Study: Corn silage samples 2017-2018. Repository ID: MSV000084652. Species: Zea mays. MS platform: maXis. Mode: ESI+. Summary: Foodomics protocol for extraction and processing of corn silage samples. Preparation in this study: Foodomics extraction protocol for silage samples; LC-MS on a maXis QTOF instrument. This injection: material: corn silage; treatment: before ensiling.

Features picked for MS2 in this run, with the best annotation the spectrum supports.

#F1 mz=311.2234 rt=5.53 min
strong (>30%): 81.0714 [C6H9+] 93.0710 [C7H9+] 95.0503 [C6H7O+] 107.0868 [C8H11+] 125.0975 [C8H13O+] 131.0868 [C10H11+] 133.1016 [C10H13+] 135.1185 [C10H15+] 141.1287 [C9H17O+] 145.1020 [C11H13+] 149.0975 [C10H13O+] 163.1132 [C11H15O+] 275.2014 [C18H27O2+] 293.2116 [C18H29O3+]
What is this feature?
The ion is C18H31O4+.

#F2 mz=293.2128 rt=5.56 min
strong (>30%): 151.1132 [C10H15O+]
medium (5-30%): 81.0350 [C5H5O+] 81.0718 [C6H9+] 93.0718 [C7H9+] 95.0509 [C6H7O+] 95.0870 [C7H11+] 105.0713 [C8H9+] 107.0522 133.1028 [C10H13+] 145.1027 [C11H13+] 149.0970 [C10H13O+] 152.1176 163.1133 [C11H15O+] 293.2127 [C18H29O3+ precursor]
Best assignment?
The ion is C18H29O3+.

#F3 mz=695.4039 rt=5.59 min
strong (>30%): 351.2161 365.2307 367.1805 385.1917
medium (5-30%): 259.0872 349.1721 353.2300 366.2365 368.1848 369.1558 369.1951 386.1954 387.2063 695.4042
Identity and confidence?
Unknown.

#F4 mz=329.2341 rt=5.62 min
strong (>30%): 109.1023 [C8H13+] 133.1031 [C10H13+] 139.1137 [C9H15O+] 151.1130 [C10H15O+] 275.2024 [C18H27O2+] 293.2125 [C18H29O3+]
medium (5-30%): 93.0713 [C7H9+] 95.0872 [C7H11+] 97.1019 [C7H13+] 107.0869 [C8H11+] 119.0876 [C9H11+] 155.1087 [C9H15O2+] 177.1292 [C12H17O+] 294.2148
What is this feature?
The ion is C18H33O5+.

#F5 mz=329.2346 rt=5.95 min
strong (>30%): 93.0709 [C7H9+] 95.0865 [C7H11+] 98.9861 109.1023 [C8H13+] 121.1024 [C9H13+] 131.0875 [C10H11+] 133.1030 [C10H13+] 139.1125 [C9H15O+] 151.1131 [C10H15O+] 155.1071 [C9H15O2+] 275.2022 [C18H27O2+] 293.2121 [C18H29O3+]
medium (5-30%): 137.0990 145.1021 [C11H13+]
Best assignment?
The ion is C18H33O5+.

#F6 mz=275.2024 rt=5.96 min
strong (>30%): 91.0558 [C7H7+] 93.0716 [C7H9+] 105.0711 [C8H9+] 119.0870 [C9H11+] 131.0857 [C10H11+] 133.1035 [C10H13+] 147.1181 [C11H15+] 275.2020 [C18H27O2+ precursor]
medium (5-30%): 79.0557 [C6H7+] 107.0510 [C7H7O+] 107.0872 [C8H11+] 135.0830 [C9H11O+] 145.1023 [C11H13+] 203.1468 [C14H19O+]
Which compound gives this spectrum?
The ion is C18H27O2+. Class: Fatty Acyls. Possibly an in-source product of F5.

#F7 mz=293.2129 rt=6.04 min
strong (>30%): 81.0708 [C6H9+] 91.0566 93.0708 [C7H9+] 95.0507 [C6H7O+] 95.0867 [C7H11+] 105.0709 [C8H9+] 107.0871 [C8H11+] 109.1028 [C8H13+] 119.0873 [C9H11+] 133.1032 [C10H13+] 145.1033 [C11H13+] 151.1128 [C10H15O+] 155.1079 [C9H15O2+] 163.1135 [C11H15O+]
What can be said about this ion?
The ion is C18H29O3+.

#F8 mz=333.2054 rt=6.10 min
strong (>30%): 333.2054 [C18H30NaO4+ precursor]
medium (5-30%): 97.1016 [C7H13+] 109.1028 [C8H13+]
weak (<5%): 97.0664 [C6H9O+] 105.0704 [C8H9+] 121.1029 [C9H13+] 131.0890 137.0984 [C9H13O+] 159.1173 169.0834 277.1394 317.2106 331.0793 331.1922
Which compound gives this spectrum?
The ion is C18H30NaO4+. Another ion of the same compound would help confirm this.

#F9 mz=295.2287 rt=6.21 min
strong (>30%): 81.0713 [C6H9+] 93.0715 [C7H9+] 107.0865 [C8H11+] 109.1031 [C8H13+] 137.0974 [C9H13O+] 151.1129 [C10H15O+] 277.2186 [C18H29O2+] 295.2286 [C18H31O3+ precursor]
medium (5-30%): 79.0557 [C6H7+] 91.0556 [C7H7+] 95.0494 [C6H7O+] 95.0871 [C7H11+] 119.0867 [C9H11+] 121.1025 [C9H13+]
What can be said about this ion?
The ion is C18H31O3+. Class: Fatty Acyls.

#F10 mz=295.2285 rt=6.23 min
strong (>30%): 93.0710 [C7H9+] 95.0506 [C6H7O+] 95.0873 [C7H11+] 109.1024 [C8H13+] 137.0978 [C9H13O+] 151.1135 [C10H15O+] 277.2178 [C18H29O2+] 295.2279 [C18H31O3+ precursor]
medium (5-30%): 79.0558 [C6H7+] 81.0352 [C5H5O+] 81.0713 [C6H9+] 91.0553 [C7H7+] 107.0867 [C8H11+] 119.0869 [C9H11+]
Best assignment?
The ion is C18H31O3+.

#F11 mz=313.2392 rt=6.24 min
strong (>30%): 93.0716 [C7H9+] 95.0869 [C7H11+] 109.1032 [C8H13+] 137.0976 [C9H13O+] 151.1134 [C10H15O+] 277.2174 [C18H29O2+] 295.2280 [C18H31O3+]
medium (5-30%): 95.0506 [C6H7O+] 107.0875 [C8H11+] 119.0868 [C9H11+] 121.1025 [C9H13+] 133.1028 [C10H13+] 155.1086 179.1452 [C12H19O+]
Best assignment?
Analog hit: FA 18:2;O3 | [M+H-H2O]+ | delta +2.0157 | +H2. That gives C18H33O4+. The scaffold is a hypothesis.

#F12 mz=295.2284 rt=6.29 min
strong (>30%): 79.0556 [C6H7+] 81.0714 [C6H9+] 91.0556 [C7H7+] 93.0710 [C7H9+] 95.0873 [C7H11+] 105.0716 [C8H9+] 107.0865 [C8H11+] 109.0661 [C7H9O+] 133.1030 [C10H13+] 147.1194 [C11H15+] 151.1135 [C10H15O+] 165.1295 [C11H17O+] 277.2180 [C18H29O2+] 295.2282 [C18H31O3+ precursor]
Annotation?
The ion is C18H31O3+.

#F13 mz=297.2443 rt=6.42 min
strong (>30%): 81.0716 [C6H9+] 91.0548 [C7H7+] 93.0712 [C7H9+] 95.0873 [C7H11+] 105.0713 [C8H9+] 107.0878 [C8H11+] 121.1033 [C9H13+] 131.0875 [C10H11+] 133.1023 [C10H13+]
medium (5-30%): 83.0876 [C6H11+] 109.1042 113.0975 [C7H13O+] 119.0872 [C9H11+] 147.1188 [C11H15+]
Which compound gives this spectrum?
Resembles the [M+H-H2O]+ spectrum of FA 18:3;O2 (m/z 293.2111); the precursor differs by +H4. Ion formula C18H33O3+. Most simply four more hydrogens, position undetermined. Treat the relationship as a lead only.

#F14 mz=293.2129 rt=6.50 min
strong (>30%): 81.0713 [C6H9+] 91.0556 [C7H7+] 93.0714 [C7H9+] 95.0871 [C7H11+] 105.0713 [C8H9+] 107.0869 [C8H11+] 109.0663 [C7H9O+] 119.0870 [C9H11+] 121.0664 [C8H9O+] 131.0869 [C10H11+] 133.1027 [C10H13+] 145.1027 [C11H13+] 147.1187 [C11H15+] 275.2019 [C18H27O2+]
Identity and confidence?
Likely formula C18H28O3 ([M+H]+, ion C18H29O3+).
Chance of each structure for C18H28O3 [M+H]+: 10-OPDA, CCC=CCC1C=CC(=O)C1CCCCCCCC(=O)O, p=11%; 8-[3-oxo-2-[(E)-pent-2-enyl]cyclopenten-1-yl]octanoic acid, CCC=CCC1=C(CCCCCCCC(=O)O)CCC1=O, p=11%; none of these, p=78%

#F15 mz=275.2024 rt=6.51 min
strong (>30%): 91.0558 [C7H7+] 93.0714 [C7H9+] 95.0865 [C7H11+] 105.0718 [C8H9+] 107.0865 [C8H11+] 109.0659 [C7H9O+] 119.0865 [C9H11+] 121.0657 [C8H9O+] 131.0875 [C10H11+] 133.1027 [C10H13+] 135.0812 [C9H11O+] 145.1018 [C11H13+] 147.1186 [C11H15+] 275.2008 [C18H27O2+ precursor]
Which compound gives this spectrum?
The ion is C18H27O2+. Possibly an in-source product of F14.

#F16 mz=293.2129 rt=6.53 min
strong (>30%): 81.0718 [C6H9+] 91.0550 [C7H7+] 93.0716 [C7H9+] 95.0871 [C7H11+] 105.0712 [C8H9+] 107.0869 [C8H11+] 109.0664 [C7H9O+] 119.0872 [C9H11+] 121.0662 [C8H9O+] 131.0865 [C10H11+] 133.1027 [C10H13+] 145.1021 [C11H13+] 147.1184 [C11H15+] 275.2028 [C18H27O2+]
Best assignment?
Likely formula C18H28O3 ([M+H]+, ion C18H29O3+).
Chance of each structure for C18H28O3 [M+H]+: 10-OPDA, CCC=CCC1C=CC(=O)C1CCCCCCCC(=O)O, p=11%; 8-[3-oxo-2-[(E)-pent-2-enyl]cyclopenten-1-yl]octanoic acid, CCC=CCC1=C(CCCCCCCC(=O)O)CCC1=O, p=11%; none of these, p=78%

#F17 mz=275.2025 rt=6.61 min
strong (>30%): 79.0559 [C6H7+] 81.0714 [C6H9+] 91.0554 [C7H7+] 93.0716 [C7H9+] 95.0870 [C7H11+] 105.0713 [C8H9+] 107.0863 [C8H11+] 119.0873 [C9H11+] 121.1025 [C9H13+] 131.0867 [C10H11+] 133.1031 [C10H13+] 145.1027 [C11H13+] 147.1173 [C11H15+] 159.1190 [C12H15+]
What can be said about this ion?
The ion is C18H27O2+.

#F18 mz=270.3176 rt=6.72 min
strong (>30%): 270.3173 [C18H40N+ precursor]
medium (5-30%): 186.2238 [C12H28N+]
weak (<5%): 85.1021 102.1291 [C6H16N+] 109.0663 114.1266 121.1059 123.0795 135.0803 149.1326 184.2070 [C12H26N+] 187.2264
Best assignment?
The ion is C18H40N+. Class: Organonitrogen compounds.

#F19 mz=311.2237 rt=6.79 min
strong (>30%): 293.2130 [C18H29O3+]
medium (5-30%): 91.0563 [C7H7+] 95.0867 [C7H11+] 97.1026 [C7H13+] 105.0724 [C8H9+] 107.0872 [C8H11+] 109.1024 [C8H13+] 121.0675 121.1029 [C9H13+] 125.0970 [C8H13O+] 131.0853 133.1022 [C10H13+] 275.2061 294.2153
Annotation?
The ion is C18H31O4+.

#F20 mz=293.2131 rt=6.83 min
strong (>30%): 81.0716 [C6H9+] 93.0715 [C7H9+] 95.0861 [C7H11+] 153.1296 [C10H17O+] 293.2124 [C18H29O3+ precursor]
medium (5-30%): 91.0555 [C7H7+] 95.0510 [C6H7O+] 105.0714 [C8H9+] 107.0874 [C8H11+] 119.0866 [C9H11+] 121.1017 [C9H13+] 123.0836 151.1145 [C10H15O+] 277.2166
What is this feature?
The ion is C18H29O3+. Class: Fatty Acyls. Co-elutes with F19, which gives this ion as a fragment: possibly formed in the source.

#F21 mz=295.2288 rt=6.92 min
strong (>30%): 81.0712 [C6H9+] 93.0718 [C7H9+] 95.0869 [C7H11+] 105.0717 [C8H9+] 107.0871 [C8H11+] 119.0866 [C9H11+] 121.1026 [C9H13+] 147.1181 [C11H15+] 161.1344 [C12H17+] 165.1296 [C11H17O+] 179.1442 [C12H19O+] 231.2126 [C17H27+] 249.2220 [C17H29O+] 277.2172 [C18H29O2+]
Best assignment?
The ion is C18H31O3+.
Chance of each structure for C18H30O3 [M+H]+: CCCCCC1=C(CCCCCCCC(=O)O)CCC1=O (in silico), p=10%; 8-(5-hexylfuran-2-yl)octanoic acid, CCCCCCc1ccc(CCCCCCCC(=O)O)o1, p=6%; 8-((1R,5S)-2-oxo-5-pentylcyclopent-3-en-1-yl)octanoic acid, CCCCCC1C=CC(=O)C1CCCCCCCC(=O)O, p=4%; 8-(3-hexylfuran-2-yl)octanoic acid, CCCCCCc1ccoc1CCCCCCCC(=O)O, p=4%; none of these, p=76%

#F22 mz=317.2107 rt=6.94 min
strong (>30%): 317.2103 [C18H30NaO3+ precursor]
medium (5-30%): 109.0659 [C7H9O+] 123.0439 [C5H8NaO2+]
weak (<5%): 91.0545 [C7H7+] 97.0666 [C6H9O+] 99.0463 [C5H7O2+] 111.0459 [C6H7O2+] 123.0821 [C8H11O+] 139.0769 [C8H11O2+] 255.1206 315.1950
What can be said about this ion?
The ion is C18H30NaO3+. Another ion of the same compound would help confirm this.

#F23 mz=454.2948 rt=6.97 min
strong (>30%): 313.2755 [C19H37O3+]
medium (5-30%): 123.0427 123.0815 [C8H11O+] 149.1325 179.1040 193.0876 [C11H13O3+] 209.0823 [C11H13O4+] 211.0891 235.1362 [C14H19O3+] 237.1112 267.1253 282.2811 [C18H36NO+] 314.2744 [C18H36NO3+] 351.1790
Annotation?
LPE 16:0, C21H44NO7P, [M+H]+; lysophosphatidylethanolamine by its class-specific fragments. The spectrum gives chain length, not branching or attachment site.

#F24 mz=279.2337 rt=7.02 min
strong (>30%): 67.0557 [C5H7+] 81.0716 [C6H9+] 95.0871 [C7H11+]
medium (5-30%): 79.0554 [C6H7+] 93.0717 [C7H9+] 105.0714 [C8H9+] 107.0868 [C8H11+] 109.1030 [C8H13+] 121.1027 [C9H13+] 123.1186 [C9H15+] 131.0869 [C10H11+] 145.1022 [C11H13+] 149.1337 [C11H17+] 173.1347
Best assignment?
The ion is C18H31O2+. Class: Fatty Acyls.

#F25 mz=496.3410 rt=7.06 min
strong (>30%): 184.0751 [C5H15NO4P+]
medium (5-30%): 86.0971 [C5H12N+] 104.1090 [C5H14NO+] 125.0001 [C2H6O4P+] 185.0786 337.2748 [C21H37O3+] 478.3327 [C24H49NO6P+] 496.3397 [C24H51NO7P+ precursor]
weak (<5%): 123.0435 123.0813 123.1206 165.0541 237.1117 313.2823
Which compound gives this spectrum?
Fragments are those of a lysophosphatidylcholine. Mass fits LPC 16:0, C24H50NO7P, as [M+H]+.

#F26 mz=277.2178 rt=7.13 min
strong (>30%): 67.0549 [C5H7+] 79.0558 [C6H7+] 81.0715 [C6H9+] 91.0551 [C7H7+] 93.0714 [C7H9+] 95.0870 [C7H11+] 105.0714 [C8H9+] 107.0868 [C8H11+] 109.1016 [C8H13+] 121.1021 [C9H13+] 135.1181 [C10H15+] 149.1335 [C11H17+] 277.2178 [C18H29O2+ precursor]
medium (5-30%): 133.1040
Identity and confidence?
The ion is C18H29O2+.

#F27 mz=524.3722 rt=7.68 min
strong (>30%): 184.0744 [C5H15NO4P+]
medium (5-30%): 97.0671 [C6H9O+] 104.1078 [C5H14NO+] 123.0408 125.0003 [C2H6O4P+] 181.0889 [C10H13O3+] 209.0785 211.0957 221.1146 251.1248 267.1201 277.1432 295.1196 524.3755 [C26H55NO7P+ precursor]
Best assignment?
[M+H]+ of LPC 18:0, C26H54NO7P (rule-based lipid annotation). The spectrum gives chain length, not branching or attachment site.

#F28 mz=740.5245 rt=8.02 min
strong (>30%): 599.5065 [C39H67O4+] 600.5064 [C38H66NO4+]
medium (5-30%): 123.0433 137.0591 179.0686 209.0843 [C11H13O4+] 223.0953 237.1129 [C13H17O4+] 251.1277 253.1092 [C13H17O5+] 263.2376 [C18H31O+] 267.1213 [C21H15+] 311.1466 601.5089
Annotation?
Level 3: PE 36:4 | C41H74NO8P | [M+H]+. Only the total of carbons and double bonds is known.

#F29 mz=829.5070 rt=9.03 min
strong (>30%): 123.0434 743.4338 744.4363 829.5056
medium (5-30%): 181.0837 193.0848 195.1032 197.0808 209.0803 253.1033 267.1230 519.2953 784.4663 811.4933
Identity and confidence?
No confident match or formula.

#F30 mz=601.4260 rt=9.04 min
strong (>30%): 165.0927 [C10H13O2+] 203.1452 [C14H19O+] 221.1550 [C14H21O2+]
medium (5-30%): 119.0873 [C9H11+] 123.0428 133.1029 [C10H13+] 145.1024 [C11H13+] 151.0776 [C9H11O2+] 159.1176 [C12H15+] 171.1188 [C13H15+] 181.1235 [C11H17O2+] 209.0801 222.1593 601.4263 [C40H57O4+ precursor]
Identity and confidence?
The ion is C40H57O4+. Class: Prenol lipids.
